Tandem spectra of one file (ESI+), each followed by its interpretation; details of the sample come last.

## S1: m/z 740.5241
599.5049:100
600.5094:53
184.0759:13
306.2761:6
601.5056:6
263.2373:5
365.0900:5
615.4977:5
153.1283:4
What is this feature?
Fragment formulas: 600.5094 C35H71NO4P+, 599.5049 C39H67O4+. Ion formula C41H75NO8P+; adduct and structure open. Class: Glycerophospholipids. Confidence 1.00. Eluted at 520 s.

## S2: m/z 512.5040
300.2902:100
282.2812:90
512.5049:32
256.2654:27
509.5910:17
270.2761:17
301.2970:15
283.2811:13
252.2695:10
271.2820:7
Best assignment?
Fragment formulas: 300.2902 C18H38NO2+, 282.2812 C18H36NO+, 256.2654 C16H34NO+, 252.2695 C17H34N+. Ion formula C32H66NO3+; adduct and structure open. Confidence 0.97. Eluted at 527 s.

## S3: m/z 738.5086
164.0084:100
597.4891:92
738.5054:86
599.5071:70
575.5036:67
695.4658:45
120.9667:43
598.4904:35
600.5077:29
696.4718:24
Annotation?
Fragments: 695.4658 C37H69NaO8P+, 164.0084 C2H8NNaO4P+. Ion formula C39H74NNaO8P+; adduct and structure open. Class: Glycerophospholipids. Confidence 0.98. Eluted at 543 s.

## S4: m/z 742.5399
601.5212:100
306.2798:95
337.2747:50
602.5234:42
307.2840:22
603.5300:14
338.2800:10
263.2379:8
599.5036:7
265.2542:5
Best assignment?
Assigned ions: 601.5212 C39H69O4+, 337.2747 C21H37O3+, 306.2798 C20H36NO+. Fragments are those of a phosphatidylethanolamine. Mass fits PE 36:3, C41H76NO8P, as [M+H]+. Eluted at 575 s.

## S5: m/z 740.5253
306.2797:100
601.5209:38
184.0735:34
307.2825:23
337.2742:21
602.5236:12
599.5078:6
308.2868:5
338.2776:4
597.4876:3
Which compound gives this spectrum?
Ion formula C41H75NO8P+; adduct and structure open. Class: Glycerophospholipids. Confidence 0.98. Eluted at 587 s.

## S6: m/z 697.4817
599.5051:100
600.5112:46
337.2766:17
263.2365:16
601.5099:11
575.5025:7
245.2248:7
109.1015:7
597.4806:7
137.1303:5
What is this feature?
Likely formula C39H69O8P ([M+H]+, ion C39H70O8P+). Class: Glycerophospholipids. Confidence 0.96. Eluted at 596 s.

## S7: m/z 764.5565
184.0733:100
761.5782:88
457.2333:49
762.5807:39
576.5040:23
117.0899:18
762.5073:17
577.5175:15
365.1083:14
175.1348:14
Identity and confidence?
Fragment formulas: 457.2333 C23H38O7P+, 184.0733 C5H15NO4P+. [M+H]+ of PC O-36:6, C44H78NO7P (rule-based lipid annotation). Eluted at 608 s.

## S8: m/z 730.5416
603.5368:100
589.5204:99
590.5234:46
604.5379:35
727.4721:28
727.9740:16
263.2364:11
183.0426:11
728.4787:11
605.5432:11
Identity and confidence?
Level 3: PE 35:2 | C40H76NO8P | [M+H]+. Only the total of carbons and double bonds is known. Eluted at 612 s.

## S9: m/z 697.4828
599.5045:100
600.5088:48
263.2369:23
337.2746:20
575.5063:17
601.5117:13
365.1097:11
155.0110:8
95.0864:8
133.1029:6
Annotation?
Main product ions: 599.5045 C39H67O4+, 263.2369 C18H31O+. Likely formula C39H69O8P ([M+H]+, ion C39H70O8P+). Class: Glycerophospholipids. Confidence 0.95. Eluted at 629 s.

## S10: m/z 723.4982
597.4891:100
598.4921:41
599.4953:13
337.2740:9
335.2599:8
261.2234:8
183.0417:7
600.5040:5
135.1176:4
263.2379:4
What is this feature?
Likely formula C41H71O8P ([M+H]+, ion C41H72O8P+). Confidence 0.99. Eluted at 637 s.
Ranked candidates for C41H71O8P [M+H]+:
- 47% CCC=CCC=CCC=CCCCCCCCC(=O)OC(COC(=O)CCCCCCCC=CCC=CCCCCC)COP(=O)(O)OCC
- 53% not listed

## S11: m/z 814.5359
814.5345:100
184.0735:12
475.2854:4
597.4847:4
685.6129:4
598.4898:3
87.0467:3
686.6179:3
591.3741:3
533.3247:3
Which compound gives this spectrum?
The ion is best explained as C47H77NO8P+. Eluted at 638 s.

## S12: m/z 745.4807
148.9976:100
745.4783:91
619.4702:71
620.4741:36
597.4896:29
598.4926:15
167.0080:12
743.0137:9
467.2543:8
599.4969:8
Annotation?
Likely formula C41H71O8P ([M+Na]+, ion C41H71NaO8P+). Confidence 0.94. Eluted at 639 s.
Ranked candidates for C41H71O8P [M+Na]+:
- 30% CCC=CCC=CCC=CCCCCCCCC(=O)OC(COC(=O)CCCCCCCC=CCC=CCCCCC)COP(=O)(O)OCC
- 70% not listed

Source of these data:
Source given for the study: food metagenome
Mass spectrometer: maXis
Preparation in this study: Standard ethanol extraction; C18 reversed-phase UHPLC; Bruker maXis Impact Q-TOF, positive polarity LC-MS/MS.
Run details: extract: ethanol; treatment: raw; material: corn; method: C18 RP-UHPLC, positive mode, maXis Impact
Project: GFOP - Food - Plate12 fruit vegetable
Accession: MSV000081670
